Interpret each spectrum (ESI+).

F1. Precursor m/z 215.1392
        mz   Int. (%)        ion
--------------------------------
   215.139        100 C10H19N2O3+ (precursor)
    86.097         83 C5H12N+ loss of C5H7NO3
   156.138         76 C9H18NO+ loss of CHNO2
   116.071         65 C5H10NO2+ loss of C5H9NO
    72.081         36 C4H10N+ loss of C6H9NO3
    70.065         35 C4H8N+ loss of C6H11NO3
   197.165         30
   173.165         27
   198.149         27
   130.086         17 C6H12NO2+ loss of C4H7NO
-> Ion C10H19N2O3+, likely [M+H]+ of C10H18N2O3; structure open. Class: Carboxylic acids and derivatives. (p = 0.97). tR 0.4 min.

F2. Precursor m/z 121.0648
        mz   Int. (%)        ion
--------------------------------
   121.065        100 C8H9O+ (precursor)
    93.070         42 C7H9+ loss of CO
   103.054         32 C8H7+ loss of H2O
    91.054         27 C7H7+ loss of CH2O
    95.049         16 C6H7O+ loss of C2H2
    97.008         12
    74.060          4
    99.004          4
   105.045          3
    53.039          2 C4H5+ loss of C4H4O
-> The ion is C8H9O+. (p = 1.00). tR 0.4 min.

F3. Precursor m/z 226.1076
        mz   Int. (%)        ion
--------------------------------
   226.107        100 C11H16NO4+ (precursor)
   126.055         87 C6H8NO2+ loss of C5H8O2
   101.060         54 C5H9O2+ loss of C6H7NO2
   108.045         50 C6H6NO+ loss of C5H10O3
    55.055         22 C4H7+ loss of C7H9NO4
    83.049         15 C5H7O+ loss of C6H9NO3
   208.097         13 C11H14NO3+ loss of H2O
   172.953         12
    74.060         11 C3H8NO+ loss of C8H8O3
    87.044          9 C4H7O2+ loss of C7H9NO2
-> Ion C11H16NO4+, likely [M+H]+ of C11H15NO4; structure open. (p = 0.83). tR 0.4 min.

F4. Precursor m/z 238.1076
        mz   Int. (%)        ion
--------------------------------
   238.107        100 C12H16NO4+ (precursor)
   138.055         63 C7H8NO2+ loss of C5H8O2
   101.060         26 C5H9O2+ loss of C7H7NO2
   138.091         21 C8H12NO+ loss of C4H4O3
    55.055         19 C4H7+ loss of C8H9NO4
   220.096         15 C12H14NO3+ loss of H2O
   152.071         15 C8H10NO2+ loss of C4H6O2
    87.044         14 C4H7O2+ loss of C8H9NO2
   192.102         11 C11H14NO2+ loss of CH2O2
   197.006         10
-> The ion is C12H16NO4+. (p = 1.00). tR 0.4 min.

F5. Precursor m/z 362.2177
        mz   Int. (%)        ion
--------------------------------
   362.218        100 C17H32NO7+ (precursor)
   302.197         36 C15H28NO5+ loss of C2H4O2
   100.076         17 C5H10NO+
   308.186         14 C17H26NO4+ loss of 3 H2O
   101.060         12  C5H9O2+
   326.196         12 C17H28NO5+ loss of 2 H2O
   140.071         11 C7H10NO2+
   266.176         11 C15H24NO3+ loss of C2H8O4
   112.076         11 C6H10NO+
   184.133          9 C10H18NO2+ loss of C7H14O5
-> Ion C17H32NO7+, likely [M+H]+ of C17H31NO7; structure open. (p = 0.96). tR 2.6 min.

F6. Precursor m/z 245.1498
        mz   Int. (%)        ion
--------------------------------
   245.150        100 C11H21N2O4+ (precursor)
   100.076         37 C5H10NO+ loss of C6H11NO3
   200.128         23 C10H18NO3+ loss of CH3NO
   118.086         20 C5H12NO2+ loss of C6H9NO2
   101.060         18 C5H9O2+ loss of C6H12N2O2
    84.081          7 C5H10N+ loss of C6H11NO4
   228.123          7 C11H18NO4+ loss of NH3
   182.117          6 C10H16NO2+ loss of CH5NO2
    86.097          6 C5H12N+ loss of C6H9NO4
   159.009          6
-> The ion is C11H21N2O4+. Class: Carboxylic acids and derivatives. (p = 1.00). tR 0.5 min.

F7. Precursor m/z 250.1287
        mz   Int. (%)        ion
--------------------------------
   232.118        100 C10H18NO5+ loss of H2O
   214.108         29 C10H16NO4+ loss of 2 H2O
   250.130         29 C10H20NO6+ (precursor)
    72.081         22 C4H10N+ loss of C6H10O6
   196.097         20 C10H14NO3+ loss of 3 H2O
   186.113         16 C9H16NO3+ loss of CH2O2 + H2O
   100.076         14 C5H10NO+ loss of C5H10O5
   101.060         10 C5H9O2+ loss of C5H11NO4
   236.942          8
   150.092          7 C9H12NO+ loss of CH8O5
-> Ion C10H20NO6+, likely [M+H]+ of C10H19NO6; structure open. (p = 0.93). tR 0.3 min.
Ranked candidates for C10H19NO6 [M+H]+: CC(C)C(NCC1(O)OCC(O)C1O)C(=O)O (in silico): 12%; CC(C)C(NCC(=O)C(O)C(O)CO)C(=O)O: 8%; something else: 80%

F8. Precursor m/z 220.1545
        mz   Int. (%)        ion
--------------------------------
   202.144        100 C10H20NO3+ loss of H2O
   220.155         18 C10H22NO4+ (precursor)
   146.081         15
   100.112          9 C6H14N+ loss of C4H8O4
    88.112          6
   130.123          6 C7H16NO+ loss of C3H6O3
   203.147          5
   160.133          5
    72.081          4
    72.045          4 C3H6NO+ loss of C7H16O3
-> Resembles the [M+H]+ spectrum of a known compound (CCCC(C)NC(C=O)C(O)C(O)C(O)CO, m/z 250.1649); the precursor differs by -CH2O. So [M+H]+ of C10H21NO4. The formula is firmer than the structure. tR 0.4 min.

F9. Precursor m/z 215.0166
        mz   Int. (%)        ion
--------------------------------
   215.017        100 C6H8NaO7+ (precursor)
   197.006         75 C6H6NaO6+ loss of H2O
   156.975         22 C3H2NaO6+ loss of C3H6O
   174.986         11 C3H4NaO7+ loss of C3H4
   170.045          5
   198.008          5
   126.091          5
   172.953          5
   197.092          4
   196.097          4
-> Ion C6H8NaO7+, likely [M+Na]+ of C6H8O7; structure open. (p = 0.92). tR 0.3 min.
Ranked candidates for C6H8O7 [M+Na]+: Citric acid, O=C(O)CC(O)(CC(=O)O)C(=O)O: 27%; Isocitric acid, O=C(O)CC(C(=O)O)C(O)C(=O)O: 7%; 3,4-dihydroxy-2-[(1R)-1,2,2-trihydroxyethyl]-2H-furan-5-one, O=C1OC(C(O)C(O)O)C(O)=C1O: 7%; O=C1OC(C(O)CO)C(O)=C1OO: 6%; galactaro-1,5-lactone, O=C1OC(C(=O)O)C(O)C(O)C1O: 6%; something else: 47%

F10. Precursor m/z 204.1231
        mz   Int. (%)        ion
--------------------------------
   186.113        100 C9H16NO3+ loss of H2O
   204.123         64 C9H18NO4+ (precursor)
   144.102         24 C7H14NO2+ loss of C2H4O2
    72.081         18 C4H10N+ loss of C5H8O4
    84.081         15 C5H10N+ loss of C4H8O4
   186.077         10
   158.081         10 C7H12NO3+ loss of C2H6O
   180.992          9
   140.071          7 C7H10NO2+ loss of C2H8O2
   114.091          6 C6H12NO+ loss of C3H6O3
-> The ion is C9H18NO4+. (p = 0.99). tR 0.3 min.

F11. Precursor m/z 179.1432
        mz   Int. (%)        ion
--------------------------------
   119.086        100 C9H11+ loss of C3H8O
   179.143         63 C12H19O+ (precursor)
   161.133         45 C12H17+ loss of H2O
    95.086         43 C7H11+ loss of C5H8O
   121.101         35 C9H13+ loss of C3H6O
   133.101         31 C10H13+ loss of C2H6O
   105.070         22 C8H9+ loss of C4H10O
    81.070         21 C6H9+ loss of C6H10O
   135.117         21 C10H15+ loss of C2H4O
    69.070         18 C5H9+ loss of C7H10O
-> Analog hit: 10-Hydroxydecanoic acid | O=C(O)CCCCCCCCCO | [M+H-2H2O]+ | delta +26.0157 | +C2H2. That gives C12H19O+. Probably C2H2 more (two carbons and a double bond); the site is not known. Treat the relationship as a lead only. tR 2.7 min.

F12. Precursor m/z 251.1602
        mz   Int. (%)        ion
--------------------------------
    72.081        100 C4H10N+ loss of C6H13NO5
   251.160         43 C10H23N2O5+ (precursor)
   216.123         41 C10H18NO4+ loss of H2O + NH3
   198.113         35 C10H16NO3+ loss of 2 H2O + NH3
   215.140         21
   114.893         16
   233.150          9 C10H21N2O4+ loss of H2O
   191.022          8
   145.017          8
   234.133          7 C10H20NO5+ loss of NH3
-> Ion C10H23N2O5+, likely [M+H]+ of C10H22N2O5; structure open. Class: Organooxygen compounds. (p = 0.97). tR 0.3 min.
Ranked candidates for C10H22N2O5 [M+H]+: NCCCCNCC(=O)C(O)C(O)C(O)CO (in silico): 5%; NCCCCNC1C(O)OC(CO)C(O)C1O (in silico): 4%; NCCCCNCC1(O)OC(CO)C(O)C1O (in silico): 4%; NCCCCNC(C=O)C(O)C(O)C(O)CO (in silico): 3%; something else: 84%

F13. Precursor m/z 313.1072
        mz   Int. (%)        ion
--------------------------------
   107.049        100   C7H7O+
   145.065         16 C10H9O+ loss of C8H8O4
   123.044         15 C7H7O2+ loss of C11H10O3
   277.087         15 C18H13O3+ loss of 2 H2O
   268.733          7
   153.020          7
    98.855          6
-> The ion is C18H17O5+. (p = 0.99). tR 2.6 min.

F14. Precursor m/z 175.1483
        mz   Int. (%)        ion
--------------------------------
   175.148        100 C13H19+ (precursor)
   119.086         59 C9H11+ loss of C4H8
   133.101         53 C10H13+ loss of C3H6
   105.070         30 C8H9+ loss of C5H10
    95.086         18 C7H11+ loss of C6H8
   147.118         16 C11H15+ loss of C2H4
    81.070         12 C6H9+ loss of C7H10
    69.070          9 C5H9+ loss of C8H10
   107.086          7 C8H11+ loss of C5H8
   160.100          7
-> The ion is C13H19+. (p = 1.00). tR 2.7 min.
Ranked candidates for C13H20O [M+H-H2O]+: 2,5,5-trimethyl-1,3,6,7-tetrahydronaphthalen-2-ol, CC1(O)CC=C2C(=CCCC2(C)C)C1: 12%; CC1=CC2=CC(O)CC(C)(C)C2CC1 (in silico): 3%; something else: 85%

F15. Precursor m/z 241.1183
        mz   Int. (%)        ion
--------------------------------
   241.119        100 C11H17N2O4+ (precursor)
   152.071         29 C8H10NO2+ loss of C3H7NO2
   182.040         17
   124.039         15 C6H6NO2+ loss of C5H11NO2
   101.060         15 C5H9O2+ loss of C6H8N2O2
   224.092         12 C11H14NO4+ loss of NH3
   196.108         11
   155.082         10 C7H11N2O2+ loss of C4H6O2
    87.044          9 C4H7O2+ loss of C7H10N2O2
   124.076          8 C7H10NO+ loss of C4H7NO3
-> The ion is C11H17N2O4+. (p = 0.91). tR 0.4 min.

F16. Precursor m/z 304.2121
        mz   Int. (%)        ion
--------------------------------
   304.213        100 C15H30NO5+ (precursor)
   286.201         33 C15H28NO4+ loss of H2O
   112.076         19 C6H10NO+ loss of C9H20O4
   250.181         16 C15H24NO2+ loss of 3 H2O
   151.112         12 C10H15O+ loss of C5H15NO4
   130.086         11 C6H12NO2+ loss of C9H18O3
   101.060         11  C5H9O2+
    84.081         10  C5H10N+
   100.076          9 C5H10NO+
   168.138          7 C10H18NO+ loss of C5H12O4
-> Ion C15H30NO5+, likely [M+H]+ of C15H29NO5; structure open. (p = 0.99). tR 2.7 min.

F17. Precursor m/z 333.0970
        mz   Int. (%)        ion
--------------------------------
   241.086        100 C15H13O3+ loss of C2H4O4
   287.092         43 C16H15O5+ loss of CH2O2
   269.082         14 C16H13O4+ loss of CH2O2 + H2O
   242.089         12
   261.100          6
    83.906          5
    93.010          5
    71.940          5
    69.893          5
-> Ion C17H17O7+, likely [M+H]+ of C17H16O7; structure open. (p = 0.94). tR 2.6 min.

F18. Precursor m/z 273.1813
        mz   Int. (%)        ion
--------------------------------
   273.181        100 C13H25N2O4+ (precursor)
   255.171         15 C13H23N2O3+ loss of H2O
   219.149         10 C13H19N2O+ loss of 3 H2O
   210.149          6 C12H20NO2+ loss of CH5NO2
   193.122          5 C12H17O2+ loss of CH8N2O2
   237.160          4 C13H21N2O2+ loss of 2 H2O
   211.133          4 C12H19O3+ loss of CH6N2O
   114.055          4 C5H8NO2+ loss of C8H17NO2
   182.154          3 C11H20NO+ loss of C2H5NO3
   104.063          3   C8H8+•
-> The ion is C13H25N2O4+. (p = 0.99). tR 2.4 min.

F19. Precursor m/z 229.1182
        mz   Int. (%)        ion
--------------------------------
   229.119        100 C10H17N2O4+ (precursor)
   183.113         28 C9H15N2O2+ loss of CH2O2
   211.107         24 C10H15N2O3+ loss of H2O
   100.076         21 C5H10NO+ loss of C5H7NO3
   188.925         17
    72.081         14 C4H10N+ loss of C6H7NO4
   193.097         14 C10H13N2O2+ loss of 2 H2O
    70.066         13 C4H8N+ loss of C6H9NO4
   172.953         13
    84.045         12 C4H6NO+ loss of C6H11NO3
-> Ion C10H17N2O4+, likely [M+H]+ of C10H16N2O4; structure open. (p = 0.81). tR 0.4 min.

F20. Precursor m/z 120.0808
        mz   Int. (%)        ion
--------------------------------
   120.081        100 C8H10N+ (precursor)
   103.054         28 C8H7+ loss of NH3
    93.070         10 C7H9+ loss of HCN
    91.054          3 C7H7+ loss of CH3N
    95.049          1
    97.008          1
   104.058          1
    79.055          1
   118.065          1
-> The ion is C8H10N+. May be an in-source fragment. (p = 1.00). tR 0.5 min.

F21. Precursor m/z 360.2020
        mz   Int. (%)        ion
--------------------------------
   128.071        100 C6H10NO2+
   174.076         74 C7H12NO4+ loss of C10H18O3
   156.066         70 C7H10NO3+
   360.202         26 C17H30NO7+ (precursor)
   101.060         11  C5H9O2+
   126.091          8 C7H12NO+
   314.196          7 C16H28NO5+ loss of CH2O2
   342.228          5
   100.076          4
   157.069          3
-> Ion C17H30NO7+, likely [M+H]+ of C17H29NO7; structure open. Class: Carboxylic acids and derivatives. (p = 0.90). tR 2.7 min.

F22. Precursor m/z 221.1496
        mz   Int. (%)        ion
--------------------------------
    72.081        100 C4H10N+ loss of C5H11NO4
   186.113         28 C9H16NO3+ loss of H2O + NH3
   204.123         20 C9H18NO4+ loss of NH3
   221.150         16 C9H21N2O4+ (precursor)
   168.102         13 C9H14NO2+ loss of 2 H2O + NH3
    70.065          8 C4H8N+ loss of C5H13NO4
   185.128          8 C9H17N2O2+ loss of 2 H2O
   144.102          8 C7H14NO2+ loss of C2H7NO2
   203.140          6 C9H19N2O3+ loss of H2O
    84.081          6 C5H10N+ loss of C4H11NO4
-> The ion is C9H21N2O4+. Class: Organooxygen compounds. (p = 0.99). tR 0.3 min.

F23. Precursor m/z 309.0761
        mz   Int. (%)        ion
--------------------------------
   309.075        100 C18H13O5+ (precursor)
   263.071         98 C17H11O3+ loss of CH2O2
   281.082         41 C17H13O4+ loss of CO
   291.065         33 C18H11O4+ loss of H2O
   190.123         22
   279.066         17 C17H11O4+ loss of CH2O
   101.060         14
   208.134         13
   235.075         13 C16H11O2+ loss of C2H2O3
   292.072         12
-> The ion is C18H13O5+. (p = 1.00). tR 2.6 min.

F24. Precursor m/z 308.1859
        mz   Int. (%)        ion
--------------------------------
   308.186        100 C17H26NO4+ (precursor)
   208.134         24 C12H18NO2+ loss of C5H8O2
   190.123         22 C12H16NO+ loss of C5H10O3
   101.060         14  C5H9O2+
   263.070          7
    55.055          7    C4H7+
   147.044          7 C9H7O2+ loss of C8H19NO2
   162.113          7 C7H16NO3+ loss of C10H10O
   281.080          5
   147.983          5
-> The ion is C17H26NO4+. (p = 0.93). tR 2.5 min.

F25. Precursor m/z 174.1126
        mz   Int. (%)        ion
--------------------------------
   174.112        100 C8H16NO3+ (precursor)
    87.044         52 C4H7O2+ loss of C4H9NO
    70.066         47 C4H8N+ loss of C4H8O3
   116.071         36 C5H10NO2+ loss of C3H6O
   156.102         33 C8H14NO2+ loss of H2O
   128.107         32 C7H14NO+ loss of CH2O2
    71.061         31
    60.056         25
    57.045         25
    72.081         24 C4H10N+ loss of C4H6O3
-> The ion is C8H16NO3+. (p = 1.00). tR 0.4 min.

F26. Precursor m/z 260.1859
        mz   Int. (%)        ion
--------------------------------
   200.165        100 C11H22NO2+ loss of C2H4O2
   260.186         61 C13H26NO4+ (precursor)
   101.060         11 C5H9O2+ loss of C8H17NO2
   182.154          9 C11H20NO+ loss of C2H6O3
   242.095          7
   112.075          6 C6H10NO+ loss of C7H16O3
-> The ion is C13H26NO4+. Class: Carboxylic acids and derivatives. (p = 0.93). tR 2.7 min.

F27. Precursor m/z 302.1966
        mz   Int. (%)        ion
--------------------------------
   302.197        100 C15H28NO5+ (precursor)
   112.076         62 C6H10NO+ loss of C9H18O4
   140.071         48 C7H10NO2+ loss of C8H18O3
   266.174         27
   184.133         21 C10H18NO2+ loss of C5H10O3
   101.060         20  C5H9O2+
   100.076         17 C5H10NO+
   149.096         12 C10H13O+ loss of C5H15NO4
    84.081         10  C5H10N+
    55.055          9    C4H7+
-> Ion C15H28NO5+, likely [M+H]+ of C15H27NO5; structure open. Class: Fatty Acyls. (p = 0.93). tR 2.6 min.

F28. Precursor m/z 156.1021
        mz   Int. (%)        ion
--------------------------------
   139.075        100 C8H11O2+ loss of NH3
    95.086         29 C7H11+ loss of CH3NO2
    67.055         26 C5H7+ loss of C3H7NO2
   156.102         20 C8H14NO2+ (precursor)
    93.070         12 C7H9+ loss of CH5NO2
   111.081          8 C7H11O+ loss of CH3NO
   140.079          6
    72.937          5
    74.097          4 C4H12N+ loss of C4H2O2
   113.964          4
-> The ion is C8H14NO2+. (p = 0.99). tR 2.1 min.

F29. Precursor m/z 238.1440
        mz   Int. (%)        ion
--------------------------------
   238.144        100 C13H20NO3+ (precursor)
   138.091         51 C8H12NO+ loss of C5H8O2
   120.081         26 C8H10N+ loss of C5H10O3
   101.060         24 C5H9O2+ loss of C8H11NO
    55.055         15 C4H7+ loss of C9H13NO3
    98.060         12 C5H8NO+ loss of C8H12O2
   142.975          8
    87.044          7 C4H7O2+ loss of C9H13NO
   232.066          7
    84.081          7 C5H10N+ loss of C8H10O3
-> The ion is C13H20NO3+. (p = 0.99). tR 0.5 min.
Ranked candidates for C13H19NO3 [M+H]+: 7-Angelylretronecine, CC=C(C)C(=O)OC1CCN2CC=C(CO)C12: 38%; CC=C(C)C(=O)OCC1=CCN2CCC(O)C12: 7%; CC=C(C)C(=O)OCC1=CCN2CC(O)CC12: 6%; CC=C(C)C(=O)OC1CC2C(CO)=CCN2C1: 5%; something else: 44%

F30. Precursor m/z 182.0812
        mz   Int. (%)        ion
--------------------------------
    96.045        100 C5H6NO+ loss of C4H6O2
    87.044         95 C4H7O2+ loss of C5H5NO
   182.081         75 C9H12NO3+ (precursor)
   136.076         70 C8H10NO+ loss of CH2O2
   123.044         25 C7H7O2+ loss of C2H5NO
   165.055         22 C9H9O3+ loss of NH3
   119.049         13 C8H7O+ loss of CH5NO2
   147.044         12 C9H7O2+ loss of H2O + NH3
   158.972          9
   164.071          8 C9H10NO2+ loss of H2O
-> The ion is C9H12NO3+. (p = 1.00). tR 0.4 min.

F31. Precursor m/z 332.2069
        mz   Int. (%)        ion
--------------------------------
   272.186        100 C14H26NO4+ loss of C2H4O2
   332.207         87 C16H30NO6+ (precursor)
   137.096         19 C9H13O+ loss of C7H17NO5
   236.164         12 C14H22NO2+ loss of C2H8O4
   101.060         11  C5H9O2+
   273.189          8
   172.133          7 C9H18NO2+ loss of C7H12O4
   100.076          5 C5H10NO+
   118.086          3
    55.055          3
-> The ion is C16H30NO6+. (p = 0.97). tR 2.7 min.

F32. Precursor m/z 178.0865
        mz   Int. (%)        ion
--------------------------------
   132.081        100 C9H10N+ loss of CH2O2
   119.049         13 C8H7O+ loss of C2H5NO
   172.952         12
   178.087         10 C10H12NO2+ (precursor)
    91.055          5 C7H7+ loss of C3H5NO2
   154.942          5
   133.084          4
   109.065          4
   136.932          4
   105.070          4
-> Ion C10H12NO2+, likely [M+H]+ of C10H11NO2; structure open. (p = 0.92). tR 2.5 min.
Ranked candidates for C10H11NO2 [M+H]+: 1,2,3,4-Tetrahydroisoquinoline-3-carboxylic acid, O=C(O)C1Cc2ccccc2CN1: 11%; O=C(O)C1NCCc2ccccc21: 3%; something else: 86%

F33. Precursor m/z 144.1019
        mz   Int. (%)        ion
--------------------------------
    84.081        100 C5H10N+ loss of C2H4O2
   144.102         84 C7H14NO2+ (precursor)
   122.019         43
    98.097         42 C6H12N+ loss of CH2O2
    98.060         25 C5H8NO+ loss of C2H6O
   117.040         14
   105.003         10
    70.065          9 C4H8N+ loss of C3H6O2
   135.050          8
    72.081          8 C4H10N+ loss of C3H4O2
-> The ion is C7H14NO2+. (p = 1.00). tR 0.4 min.

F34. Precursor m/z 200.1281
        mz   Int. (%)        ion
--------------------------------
   200.128        100 C10H18NO3+ (precursor)
   154.123         22 C9H16NO+ loss of CH2O2
   154.098         21
   182.117         18 C10H16NO2+ loss of H2O
   128.071         17 C6H10NO2+ loss of C4H8O
   142.086         16 C7H12NO2+ loss of C3H6O
    98.096         15 C6H12N+ loss of C4H6O3
    87.044         13 C4H7O2+ loss of C6H11NO
   182.093         12 C10H14O3+•
   181.097         12
-> The ion is C10H18NO3+. (p = 0.99). tR 0.4 min.

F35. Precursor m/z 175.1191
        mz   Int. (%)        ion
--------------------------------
    70.066        100 C4H8N+ loss of C2H7N3O2
   175.119         72 C6H15N4O2+ (precursor)
   116.071         68 C5H10NO2+ loss of CH5N3
    60.056         62
   130.098         23 C5H12N3O+ loss of CH3NO
   158.081         19
   158.093         18 C6H12N3O2+ loss of NH3
    72.081         17 C4H10N+ loss of C2H5N3O2
    87.044         14
    86.060         12
-> C6H14N4O2, [M+H]+: Arginine or an isomer (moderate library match). N=C(N)NCCCC(N)C(=O)O. Belongs to Organic acids and derivatives / Carboxylic acids and derivatives. tR 0.3 min.

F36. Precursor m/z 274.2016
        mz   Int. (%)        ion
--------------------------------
   274.202        100 C14H28NO4+ (precursor)
   101.060         16 C5H9O2+ loss of C9H19NO2
   156.138         11 C9H18NO+ loss of C5H10O3
   238.181         11 C14H24NO2+ loss of 2 H2O
   112.076         10 C6H10NO+ loss of C8H18O3
    55.055          7    C4H7+
   100.076          6 C5H10NO+ loss of C9H18O3
   174.149          5 C9H20NO2+ loss of C5H8O2
   210.186          4 C13H24NO+ loss of CH2O2 + H2O
    83.049          3 C5H7O+ loss of C9H21NO3
-> The ion is C14H28NO4+. Class: Fatty Acyls. (p = 1.00). tR 2.7 min.

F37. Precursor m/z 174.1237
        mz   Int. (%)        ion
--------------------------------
   174.124        100 C7H16N3O2+ (precursor)
    70.065         65 C4H8N+ loss of C3H8N2O2
    87.044         41 C4H7O2+ loss of C3H9N3
    60.056         36
    71.061         33 C3H7N2+ loss of C4H9NO2
   116.071         30 C5H10NO2+ loss of C2H6N2
   156.102         29
    57.045         24 C2H5N2+ loss of C5H11NO2
   128.107         21
   114.092         19 C6H12NO+ loss of CH4N2O
-> Ion C7H16N3O2+, likely [M+H]+ of C7H15N3O2; structure open. Class: Carboxylic acids and derivatives. (p = 0.91). tR 0.4 min.
Ranked candidates for C7H15N3O2 [M+H]+: CN=C(NC)NCCCC(=O)O (in silico): 21%; something else: 79%

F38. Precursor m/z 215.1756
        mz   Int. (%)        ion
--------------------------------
   156.138        100 C9H18NO+ loss of C2H5NO
    86.097         88 C5H12N+ loss of C6H11NO2
   215.175         65 C11H23N2O2+ (precursor)
   116.071         52 C5H10NO2+ loss of C6H13N
   197.165         39 C11H21N2O+ loss of H2O
   173.165         29 C9H21N2O+ loss of C2H2O
    72.081         28 C4H10N+ loss of C7H13NO2
   198.149         26 C11H20NO2+ loss of NH3
    70.065         17 C4H8N+ loss of C7H15NO2
    84.081         11 C5H10N+ loss of C6H13NO2
-> Ion C11H23N2O2+, likely [M+H]+ of C11H22N2O2; structure open. (p = 0.78). tR 0.5 min.

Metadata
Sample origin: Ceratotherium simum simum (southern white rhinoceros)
Acquired on: Q Exactive
Preparation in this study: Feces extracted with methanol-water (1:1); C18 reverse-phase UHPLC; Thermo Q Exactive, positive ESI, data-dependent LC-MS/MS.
Run details: extract: methanol-water (1:1); method: C18 reverse phase, positive ESI, Q Exactive; health: healthy; sex: female; setting: zoo; material: feces; latitude and longitude as deposited: 32.88 N, 117.23 W
Data set: SD Zoo - Rhino fecal samples 2019
